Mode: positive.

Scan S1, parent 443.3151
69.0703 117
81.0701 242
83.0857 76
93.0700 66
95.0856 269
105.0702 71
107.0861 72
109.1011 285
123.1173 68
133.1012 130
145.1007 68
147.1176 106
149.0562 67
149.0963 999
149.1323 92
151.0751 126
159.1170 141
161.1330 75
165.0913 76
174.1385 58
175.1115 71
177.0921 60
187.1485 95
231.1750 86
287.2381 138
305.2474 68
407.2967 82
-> Ion formula C28H43O4+; adduct and structure open. (p = 0.99). Observed at 5.8 min.
Assigned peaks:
- 69.0703: C5H9+
- 81.0701: C6H9+
- 83.0857: C6H11+
- 93.0700: C7H9+
- 95.0856: C7H11+
- 105.0702: C8H9+
- 107.0861: C8H11+
- 109.1011: C8H13+
- 123.1173: C9H15+
- 133.1012: C10H13+
- 145.1007: C11H13+
- 147.1176: C11H15+
- 149.0963: C10H13O+
- 149.1323: C11H17+
- 151.0751: C9H11O2+
- 159.1170: C12H15+
- 161.1330: C12H17+
- 165.0913: C10H13O2+
- 175.1115: C12H15O+
- 177.0921: C11H13O2+
- 187.1485: C14H19+
- 231.1750: C16H23O+
- 287.2381: C20H31O+ (loss of C8H12O3)
- 305.2474: C20H33O2+ (loss of C8H10O2)
- 407.2967: C28H39O2+ (loss of 2 H2O)

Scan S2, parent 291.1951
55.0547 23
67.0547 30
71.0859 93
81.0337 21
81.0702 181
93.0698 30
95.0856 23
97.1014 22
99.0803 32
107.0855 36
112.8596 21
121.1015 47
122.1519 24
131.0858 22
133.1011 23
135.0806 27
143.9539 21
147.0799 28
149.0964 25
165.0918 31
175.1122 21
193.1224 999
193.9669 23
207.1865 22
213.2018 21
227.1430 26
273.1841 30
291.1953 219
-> Ion formula C18H27O3+; adduct and structure open. (p = 0.99). Observed at 6.2 min.
Assigned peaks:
- 71.0859: C5H11+
- 81.0702: C6H9+
- 121.1015: C9H13+ (loss of C9H14O3)
- 193.1224: C12H17O2+ (loss of C6H10O)
- 291.1953: C18H27O3+ precursor

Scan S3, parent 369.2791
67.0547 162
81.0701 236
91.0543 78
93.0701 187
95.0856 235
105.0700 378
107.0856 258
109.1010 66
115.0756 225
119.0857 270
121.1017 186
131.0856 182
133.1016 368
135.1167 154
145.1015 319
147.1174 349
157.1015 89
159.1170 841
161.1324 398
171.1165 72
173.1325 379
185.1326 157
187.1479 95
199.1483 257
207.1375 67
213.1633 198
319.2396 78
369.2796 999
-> Ion formula C25H37O2+; adduct and structure open. Likely class: Steroids and steroid derivatives. (p = 1.00). Observed at 6.2 min.
Assigned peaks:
- 67.0547: C5H7+
- 81.0701: C6H9+
- 91.0543: C7H7+
- 93.0701: C7H9+
- 95.0856: C7H11+
- 105.0700: C8H9+
- 107.0856: C8H11+
- 109.1010: C8H13+
- 115.0756: C6H11O2+
- 119.0857: C9H11+
- 121.1017: C9H13+
- 131.0856: C10H11+
- 133.1016: C10H13+
- 135.1167: C10H15+
- 145.1015: C11H13+
- 147.1174: C11H15+
- 157.1015: C12H13+
- 159.1170: C12H15+
- 161.1324: C12H17+
- 171.1165: C13H15+ (loss of C12H22O2)
- 173.1325: C13H17+ (loss of C12H20O2)
- 185.1326: C14H17+ (loss of C11H20O2)
- 187.1479: C14H19+ (loss of C11H18O2)
- 199.1483: C15H19+ (loss of C10H18O2)
- 207.1375: C13H19O2+ (loss of C12H18)
- 213.1633: C16H21+ (loss of C9H16O2)
- 369.2796: C25H37O2+ precursor

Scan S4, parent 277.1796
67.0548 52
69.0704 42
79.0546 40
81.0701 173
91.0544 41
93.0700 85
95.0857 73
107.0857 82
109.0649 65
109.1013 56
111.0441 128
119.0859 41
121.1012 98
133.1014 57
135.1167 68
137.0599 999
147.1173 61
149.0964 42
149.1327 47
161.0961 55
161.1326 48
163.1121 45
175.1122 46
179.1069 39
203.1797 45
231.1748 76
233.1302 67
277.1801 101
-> Ion formula C17H25O3+; adduct and structure open. (p = 1.00). Observed at 5.8 min.
Assigned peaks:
- 67.0548: C5H7+
- 69.0704: C5H9+
- 81.0701: C6H9+ (loss of C11H16O3)
- 91.0544: C7H7+ (loss of C10H18O3)
- 93.0700: C7H9+ (loss of C10H16O3)
- 95.0857: C7H11+ (loss of C10H14O3)
- 107.0857: C8H11+ (loss of C9H14O3)
- 109.0649: C7H9O+ (loss of C10H16O2)
- 109.1013: C8H13+ (loss of C9H12O3)
- 111.0441: C6H7O2+ (loss of C11H18O)
- 119.0859: C9H11+ (loss of C8H14O3)
- 121.1012: C9H13+ (loss of C8H12O3)
- 133.1014: C10H13+ (loss of C7H12O3)
- 135.1167: C10H15+ (loss of C7H10O3)
- 137.0599: C8H9O2+ (loss of C9H16O)
- 147.1173: C11H15+ (loss of C6H10O3)
- 149.0964: C10H13O+ (loss of C7H12O2)
- 149.1327: C11H17+ (loss of C6H8O3)
- 161.0961: C11H13O+ (loss of C6H12O2)
- 161.1326: C12H17+ (loss of C5H8O3)
- 163.1121: C11H15O+ (loss of C6H10O2)
- 175.1122: C12H15O+ (loss of C5H10O2)
- 203.1797: C15H23+ (loss of C2H2O3)
- 231.1748: C16H23O+ (loss of CH2O2)
- 277.1801: C17H25O3+ precursor

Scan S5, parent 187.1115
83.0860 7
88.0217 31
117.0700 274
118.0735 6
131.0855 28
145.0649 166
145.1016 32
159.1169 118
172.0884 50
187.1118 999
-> Ion formula C13H15O+; adduct and structure open. (p = 1.00). Observed at 6.1 min.
Assigned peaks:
- 117.0700: C9H9+ (loss of C4H6O)
- 131.0855: C10H11+ (loss of C3H4O)
- 145.0649: C10H9O+ (loss of C3H6)
- 145.1016: C11H13+ (loss of C2H2O)
- 159.1169: C12H15+ (loss of CO)
- 172.0884: C12H12O+•
- 187.1118: C13H15O+ precursor

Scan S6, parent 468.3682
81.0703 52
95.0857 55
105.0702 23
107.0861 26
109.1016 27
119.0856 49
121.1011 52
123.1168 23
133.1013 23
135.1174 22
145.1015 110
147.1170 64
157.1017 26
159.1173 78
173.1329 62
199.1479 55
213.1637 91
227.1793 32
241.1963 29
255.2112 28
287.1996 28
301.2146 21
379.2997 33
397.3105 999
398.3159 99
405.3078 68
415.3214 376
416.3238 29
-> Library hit: trihydroxycholestanoic acid; C27H46O5; [M+NH4]+; CC(CCCC(C)C1CCC2C3C(O)CC4CC(O)CCC4(C)C3CC(O)C12C)C(=O)O. A positional isomer or stereoisomer could give the same spectrum. Belongs to Steroids and steroid derivatives. Observed at 5.8 min.
Assigned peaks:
- 81.0703: C6H9+
- 95.0857: C7H11+
- 105.0702: C8H9+
- 107.0861: C8H11+
- 109.1016: C8H13+
- 119.0856: C9H11+
- 121.1011: C9H13+
- 123.1168: C9H15+
- 133.1013: C10H13+
- 135.1174: C10H15+
- 145.1015: C11H13+
- 147.1170: C11H15+
- 157.1017: C12H13+
- 159.1173: C12H15+
- 173.1329: C13H17+
- 199.1479: C15H19+
- 213.1637: C16H21+
- 227.1793: C17H23+
- 241.1963: C18H25+
- 255.2112: C19H27+
- 379.2997: C27H39O+ (loss of H11NO4)
- 397.3105: C27H41O2+ (loss of H9NO3)
- 415.3214: C27H43O3+ (loss of 2 H2O + NH3)

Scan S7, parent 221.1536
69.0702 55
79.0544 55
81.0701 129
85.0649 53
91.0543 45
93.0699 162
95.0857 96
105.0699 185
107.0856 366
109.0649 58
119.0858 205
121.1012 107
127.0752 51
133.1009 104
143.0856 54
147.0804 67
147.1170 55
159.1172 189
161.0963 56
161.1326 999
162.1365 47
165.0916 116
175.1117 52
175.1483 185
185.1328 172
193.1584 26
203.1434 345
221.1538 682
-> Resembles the [M+H-H2O]+ spectrum of Walleminone (C=C1CC(O)C(O)C(C)C(=O)CC2C1CC2(C)C, m/z 235.1693); the precursor differs by -CH2. That gives C14H21O2+. Treat the relationship as a lead only. Observed at 5.7 min.
Assigned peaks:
- 69.0702: C5H9+ (loss of C9H12O2)
- 79.0544: C6H7+ (loss of C8H14O2)
- 81.0701: C6H9+ (loss of C8H12O2)
- 91.0543: C7H7+ (loss of C7H14O2)
- 93.0699: C7H9+ (loss of C7H12O2)
- 95.0857: C7H11+ (loss of C7H10O2)
- 105.0699: C8H9+ (loss of C6H12O2)
- 107.0856: C8H11+ (loss of C6H10O2)
- 109.0649: C7H9O+ (loss of C7H12O)
- 119.0858: C9H11+ (loss of C5H10O2)
- 121.1012: C9H13+ (loss of C5H8O2)
- 127.0752: C7H11O2+ (loss of C7H10)
- 133.1009: C10H13+ (loss of C4H8O2)
- 143.0856: C11H11+ (loss of C3H10O2)
- 147.0804: C10H11O+ (loss of C4H10O)
- 147.1170: C11H15+ (loss of C3H6O2)
- 159.1172: C12H15+ (loss of C2H6O2)
- 161.0963: C11H13O+ (loss of C3H8O)
- 161.1326: C12H17+ (loss of C2H4O2)
- 165.0916: C10H13O2+ (loss of C4H8)
- 175.1117: C12H15O+ (loss of C2H6O)
- 175.1483: C13H19+ (loss of CH2O2)
- 185.1328: C14H17+ (loss of 2 H2O)
- 203.1434: C14H19O+ (loss of H2O)
- 221.1538: C14H21O2+ precursor

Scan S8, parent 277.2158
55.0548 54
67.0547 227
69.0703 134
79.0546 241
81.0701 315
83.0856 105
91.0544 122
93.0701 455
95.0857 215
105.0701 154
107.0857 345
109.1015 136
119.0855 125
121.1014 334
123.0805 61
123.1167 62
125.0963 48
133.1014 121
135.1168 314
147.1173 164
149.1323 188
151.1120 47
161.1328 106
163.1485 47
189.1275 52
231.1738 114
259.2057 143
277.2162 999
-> Ion formula C18H29O2+; adduct and structure open. (p = 1.00). Observed at 5.6 min.
Assigned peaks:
- 55.0548: C4H7+
- 67.0547: C5H7+
- 69.0703: C5H9+
- 79.0546: C6H7+ (loss of C12H22O2)
- 81.0701: C6H9+ (loss of C12H20O2)
- 83.0856: C6H11+ (loss of C12H18O2)
- 91.0544: C7H7+ (loss of C11H22O2)
- 93.0701: C7H9+ (loss of C11H20O2)
- 95.0857: C7H11+ (loss of C11H18O2)
- 105.0701: C8H9+ (loss of C10H20O2)
- 107.0857: C8H11+ (loss of C10H18O2)
- 109.1015: C8H13+ (loss of C10H16O2)
- 119.0855: C9H11+ (loss of C9H18O2)
- 121.1014: C9H13+ (loss of C9H16O2)
- 123.0805: C8H11O+ (loss of C10H18O)
- 123.1167: C9H15+ (loss of C9H14O2)
- 125.0963: C8H13O+ (loss of C10H16O)
- 133.1014: C10H13+ (loss of C8H16O2)
- 135.1168: C10H15+ (loss of C8H14O2)
- 147.1173: C11H15+ (loss of C7H14O2)
- 149.1323: C11H17+ (loss of C7H12O2)
- 151.1120: C10H15O+ (loss of C8H14O)
- 161.1328: C12H17+ (loss of C6H12O2)
- 163.1485: C12H19+ (loss of C6H10O2)
- 189.1275: C13H17O+ (loss of C5H12O)
- 231.1738: C16H23O+ (loss of C2H6O)
- 259.2057: C18H27O+ (loss of H2O)
- 277.2162: C18H29O2+ precursor

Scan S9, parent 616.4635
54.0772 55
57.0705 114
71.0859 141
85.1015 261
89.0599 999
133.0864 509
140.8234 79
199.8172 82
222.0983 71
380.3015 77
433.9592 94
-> Ion C30H66NO11+, likely [M+NH4]+ of C30H62O11; structure open. Likely class: Organooxygen compounds. (p = 0.94). Observed at 6.3 min.
Assigned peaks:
- 57.0705: C4H9+
- 71.0859: C5H11+
- 85.1015: C6H13+
- 89.0599: C4H9O2+
- 133.0864: C6H13O3+
- 222.0983: C8H16NO6+
- 380.3015: C19H42NO6+
Structure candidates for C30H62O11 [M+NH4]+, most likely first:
- CCCCCCCCCCOCCOCCOCCOCCOCCOCCOCCOCCOCCOCCO: 46%
- none of these: 54%

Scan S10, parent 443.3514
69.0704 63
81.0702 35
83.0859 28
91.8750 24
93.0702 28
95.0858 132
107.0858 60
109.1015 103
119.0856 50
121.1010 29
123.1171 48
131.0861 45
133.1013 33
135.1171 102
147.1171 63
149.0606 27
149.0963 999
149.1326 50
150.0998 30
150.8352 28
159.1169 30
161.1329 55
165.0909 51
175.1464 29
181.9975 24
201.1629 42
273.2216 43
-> Ion formula C29H47O3+; adduct and structure open. (p = 1.00). Observed at 6.1 min.
Assigned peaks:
- 69.0704: C5H9+
- 95.0858: C7H11+
- 107.0858: C8H11+
- 109.1015: C8H13+
- 119.0856: C9H11+
- 123.1171: C9H15+
- 131.0861: C10H11+
- 135.1171: C10H15+
- 147.1171: C11H15+
- 149.0963: C10H13O+
- 149.1326: C11H17+
- 161.1329: C12H17+
- 165.0909: C10H13O2+
- 273.2216: C19H29O+ (loss of C10H18O2)
Structure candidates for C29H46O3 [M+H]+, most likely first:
- 7-Oxocholesteryl acetate, CC(=O)OC1CCC2(C)C(=CC(=O)C3C2CCC2(C)C(C(C)CCCC(C)C)CCC32)C1: 22%
- CC(C)=CCCC(C)=CCCC(C)=CCCC(C)(O)CCc1c(C)c(O)c(C)c(C)c1O: 4%
- 4beta-methylzymosterol-4alpha-carboxylate, CC(C)=CCCC(C)C1CCC2C3=C(CCC21C)C1(C)CCC(O)C(C)(C(=O)O)C1CC3: 3%
- none of these: 71%

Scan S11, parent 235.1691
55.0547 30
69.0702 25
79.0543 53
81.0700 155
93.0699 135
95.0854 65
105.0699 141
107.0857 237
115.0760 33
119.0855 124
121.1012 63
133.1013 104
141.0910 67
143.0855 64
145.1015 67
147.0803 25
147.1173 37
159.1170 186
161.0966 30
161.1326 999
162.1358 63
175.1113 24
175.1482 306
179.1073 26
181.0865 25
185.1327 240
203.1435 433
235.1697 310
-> Ion formula C15H23O2+; adduct and structure open. (p = 1.00). Observed at 6.0 min.
Assigned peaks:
- 79.0543: C6H7+ (loss of C9H16O2)
- 81.0700: C6H9+ (loss of C9H14O2)
- 93.0699: C7H9+ (loss of C8H14O2)
- 95.0854: C7H11+ (loss of C8H12O2)
- 105.0699: C8H9+ (loss of C7H14O2)
- 107.0857: C8H11+ (loss of C7H12O2)
- 119.0855: C9H11+ (loss of C6H12O2)
- 121.1012: C9H13+ (loss of C6H10O2)
- 133.1013: C10H13+ (loss of C5H10O2)
- 141.0910: C8H13O2+ (loss of C7H10)
- 145.1015: C11H13+ (loss of C4H10O2)
- 159.1170: C12H15+ (loss of C3H8O2)
- 161.1326: C12H17+ (loss of C3H6O2)
- 175.1482: C13H19+ (loss of C2H4O2)
- 185.1327: C14H17+ (loss of CH6O2)
- 203.1435: C14H19O+ (loss of CH4O)
- 235.1697: C15H23O2+ precursor

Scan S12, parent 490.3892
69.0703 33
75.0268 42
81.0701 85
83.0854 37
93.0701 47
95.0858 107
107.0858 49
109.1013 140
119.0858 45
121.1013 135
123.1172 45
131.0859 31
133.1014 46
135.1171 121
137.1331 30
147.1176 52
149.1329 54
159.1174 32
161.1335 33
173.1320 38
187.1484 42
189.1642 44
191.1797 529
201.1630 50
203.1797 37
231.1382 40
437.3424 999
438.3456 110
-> Ion C30H52NO4+, likely [M+NH4]+ of C30H48O4; structure open. (p = 0.97). Observed at 6.2 min.
Assigned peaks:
- 81.0701: C6H9+
- 93.0701: C7H9+
- 95.0858: C7H11+
- 107.0858: C8H11+
- 109.1013: C8H13+
- 119.0858: C9H11+
- 121.1013: C9H13+
- 123.1172: C9H15+
- 133.1014: C10H13+
- 135.1171: C10H15+
- 147.1176: C11H15+
- 149.1329: C11H17+
- 187.1484: C14H19+
- 189.1642: C14H21+
- 191.1797: C14H23+
- 437.3424: C30H45O2+ (loss of 2 H2O + NH3)

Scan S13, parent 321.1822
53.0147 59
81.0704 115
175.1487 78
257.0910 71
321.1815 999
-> Ion formula C20H26NaO2+; adduct and structure open. Another ion of the same compound would help confirm this. (p = 0.90). Observed at 5.9 min.
Assigned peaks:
- 81.0704: C6H9+
- 175.1487: C13H19+ (loss of C7H7NaO2)
- 321.1815: C20H26NaO2+ precursor

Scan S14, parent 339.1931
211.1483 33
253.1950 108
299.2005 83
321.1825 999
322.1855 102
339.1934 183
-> Ion C20H28NaO3+, likely [M+Na]+ of C20H28O3; structure open. (p = 0.92). Observed at 5.9 min.
Assigned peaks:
- 253.1950: C19H25+ (loss of CH3NaO3)
- 299.2005: C20H27O2+ (loss of HNaO)
- 321.1825: C20H26NaO2+ (loss of H2O)
- 339.1934: C20H28NaO3+ precursor
Structure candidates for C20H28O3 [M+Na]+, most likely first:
- CC(C)(O)c1ccc2c(c1)CCC1C(C)(C(=O)O)CCCC21C: 47%
- CC(C)c1ccc2c(c1)C(O)CC1C(C)(C(=O)O)CCCC21C: 10%
- none of these: 43%

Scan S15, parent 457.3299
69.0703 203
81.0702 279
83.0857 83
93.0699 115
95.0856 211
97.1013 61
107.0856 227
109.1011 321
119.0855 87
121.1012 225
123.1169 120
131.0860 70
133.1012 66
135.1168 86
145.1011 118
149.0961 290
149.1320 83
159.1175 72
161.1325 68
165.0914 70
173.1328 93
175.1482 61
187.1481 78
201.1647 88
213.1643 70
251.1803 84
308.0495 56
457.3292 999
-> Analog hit: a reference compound | COC(=O)C1(C)CCC2(C)CCC3(C)C(=C2C1)CC(=O)C1C2(C)CCC(O)C(C)(C)C2CCC13C | [M+H]+ | delta -28.0313 | -C2H4. Ion C29H45O4+, neutral C29H44O4. Treat the relationship as a lead only. Observed at 5.9 min.
Assigned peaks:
- 69.0703: C5H9+
- 81.0702: C6H9+
- 83.0857: C6H11+
- 93.0699: C7H9+
- 95.0856: C7H11+
- 107.0856: C8H11+
- 109.1011: C8H13+
- 119.0855: C9H11+
- 121.1012: C9H13+
- 123.1169: C9H15+
- 131.0860: C10H11+
- 133.1012: C10H13+
- 135.1168: C10H15+
- 145.1011: C11H13+
- 149.0961: C10H13O+
- 149.1320: C11H17+
- 159.1175: C12H15+
- 161.1325: C12H17+
- 173.1328: C13H17+
- 175.1482: C13H19+
- 187.1481: C14H19+
- 213.1643: C16H21+
- 457.3292: C29H45O4+ precursor

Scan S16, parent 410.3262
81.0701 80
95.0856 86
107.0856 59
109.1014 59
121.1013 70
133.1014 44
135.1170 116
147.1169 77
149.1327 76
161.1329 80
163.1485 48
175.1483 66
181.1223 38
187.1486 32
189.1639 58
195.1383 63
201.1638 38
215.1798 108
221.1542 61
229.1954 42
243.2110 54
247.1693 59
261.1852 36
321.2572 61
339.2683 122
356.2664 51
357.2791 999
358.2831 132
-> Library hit: Deoxycholic acid; C24H40O4; [M+NH4]+; CC(CCC(=O)O)C1CCC2C3CCC4CC(O)CCC4(C)C3CC(O)C12C. Could also be ChenoDeoxyCholic acid (CC(CCC(=O)O)C1CCC2C3C(O)CC4CC(O)CCC4(C)C3CCC12C). (Lipids and lipid-like molecules / Steroids and steroid derivatives). Observed at 5.7 min.
Assigned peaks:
- 81.0701: C6H9+
- 95.0856: C7H11+
- 107.0856: C8H11+
- 109.1014: C8H13+
- 121.1013: C9H13+
- 133.1014: C10H13+
- 135.1170: C10H15+
- 147.1169: C11H15+
- 149.1327: C11H17+
- 161.1329: C12H17+
- 163.1485: C12H19+
- 175.1483: C13H19+
- 181.1223: C11H17O2+
- 187.1486: C14H19+
- 189.1639: C14H21+
- 195.1383: C12H19O2+
- 201.1638: C15H21+
- 215.1798: C16H23+ (loss of C8H21NO4)
- 221.1542: C14H21O2+ (loss of C10H23NO2)
- 321.2572: C24H33+ (loss of H11NO4)
- 339.2683: C24H35O+ (loss of H9NO3)
- 357.2791: C24H37O2+ (loss of 2 H2O + NH3)

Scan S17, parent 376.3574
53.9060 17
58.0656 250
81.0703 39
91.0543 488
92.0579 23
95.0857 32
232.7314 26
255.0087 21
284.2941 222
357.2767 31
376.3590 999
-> Ion C25H46NO+, likely [M]+ of C25H46NO; structure open. Likely class: Benzene and substituted derivatives. (p = 0.96). Observed at 5.7 min.
Assigned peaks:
- 58.0656: C3H8N+
- 81.0703: C6H9+
- 91.0543: C7H7+
- 95.0857: C7H11+
- 284.2941: C18H38NO+ (loss of C7H8)
- 376.3590: C25H46NO+ precursor
Structure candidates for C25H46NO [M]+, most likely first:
- C[N+](C)(CCCCCCCCCCCCCCCCO)Cc1ccccc1 (in silico): 18%
- none of these: 82%

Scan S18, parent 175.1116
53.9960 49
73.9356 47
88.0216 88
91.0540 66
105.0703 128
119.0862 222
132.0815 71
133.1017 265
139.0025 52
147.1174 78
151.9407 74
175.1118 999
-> Ion formula C12H15O+; adduct and structure open. (p = 1.00). Observed at 6.3 min.
Assigned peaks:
- 91.0540: C7H7+ (loss of C5H8O)
- 105.0703: C8H9+ (loss of C4H6O)
- 119.0862: C9H11+ (loss of C3H4O)
- 133.1017: C10H13+ (loss of C2H2O)
- 147.1174: C11H15+ (loss of CO)
- 175.1118: C12H15O+ precursor

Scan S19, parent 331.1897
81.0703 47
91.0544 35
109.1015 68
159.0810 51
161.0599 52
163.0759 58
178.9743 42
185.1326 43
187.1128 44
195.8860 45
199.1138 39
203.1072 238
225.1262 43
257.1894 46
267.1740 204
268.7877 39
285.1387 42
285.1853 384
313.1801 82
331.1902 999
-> Ion C20H27O4+, likely [M+H]+ of C20H26O4; structure open. Likely class: Prenol lipids. (p = 0.74). Observed at 5.7 min.
Assigned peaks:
- 81.0703: C6H9+
- 91.0544: C7H7+
- 109.1015: C8H13+
- 159.0810: C11H11O+ (loss of C9H16O3)
- 161.0599: C10H9O2+ (loss of C10H18O2)
- 163.0759: C10H11O2+ (loss of C10H16O2)
- 185.1326: C14H17+ (loss of C6H10O4)
- 187.1128: C13H15O+ (loss of C7H12O3)
- 203.1072: C13H15O2+ (loss of C7H12O2)
- 257.1894: C18H25O+ (loss of C2H2O3)
- 267.1740: C19H23O+ (loss of CH2O2 + H2O)
- 285.1853: C19H25O2+ (loss of CH2O2)
- 313.1801: C20H25O3+ (loss of H2O)
- 331.1902: C20H27O4+ precursor
Structure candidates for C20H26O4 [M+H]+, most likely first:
- 15-Hydroxy-7-oxodehydroabietic acid, CC(C)(O)c1ccc2c(c1)C(=O)CC1C(C)(C(=O)O)CCCC21C: 27%
- CC(C)C1=CC(=O)C2=C(CCC3C(C)(C(=O)O)CCCC23C)C1=O: 8%
- C=C1C(=O)C23CCC4C(C)(C(=O)O)CCCC4(C)C2=CCC1(O)C3: 7%
- CC(CO)c1ccc2c(c1)C(=O)CC1C(C)(C(=O)O)CCCC21C (in silico): 3%
- none of these: 55%

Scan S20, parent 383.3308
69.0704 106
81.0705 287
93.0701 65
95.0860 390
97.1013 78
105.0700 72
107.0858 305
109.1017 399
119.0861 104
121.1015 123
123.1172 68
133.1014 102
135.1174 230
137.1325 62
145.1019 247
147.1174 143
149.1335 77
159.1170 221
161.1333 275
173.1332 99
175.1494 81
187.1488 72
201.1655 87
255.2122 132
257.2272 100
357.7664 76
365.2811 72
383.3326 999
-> Ion formula C27H43O+; adduct and structure open. (p = 1.00). Observed at 5.6 min.
Assigned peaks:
- 69.0704: C5H9+
- 81.0705: C6H9+
- 93.0701: C7H9+
- 95.0860: C7H11+
- 97.1013: C7H13+
- 105.0700: C8H9+
- 107.0858: C8H11+
- 109.1017: C8H13+
- 119.0861: C9H11+
- 121.1015: C9H13+
- 123.1172: C9H15+
- 133.1014: C10H13+
- 135.1174: C10H15+
- 137.1325: C10H17+
- 145.1019: C11H13+
- 147.1174: C11H15+
- 149.1335: C11H17+
- 159.1170: C12H15+
- 161.1333: C12H17+
- 173.1332: C13H17+
- 187.1488: C14H19+ (loss of C13H24O)
- 257.2272: C19H29+ (loss of C8H14O)
- 383.3326: C27H43O+ precursor

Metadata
Organism: Rattus norvegicus
Instrument: Q Exactive
Preparation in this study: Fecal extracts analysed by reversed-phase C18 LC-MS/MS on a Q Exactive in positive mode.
Sample metadata: treatment: prebiotic diet; setting: chronic disruption of rhythms; material: feces
Data set: ONR Primary - Rat - fecal
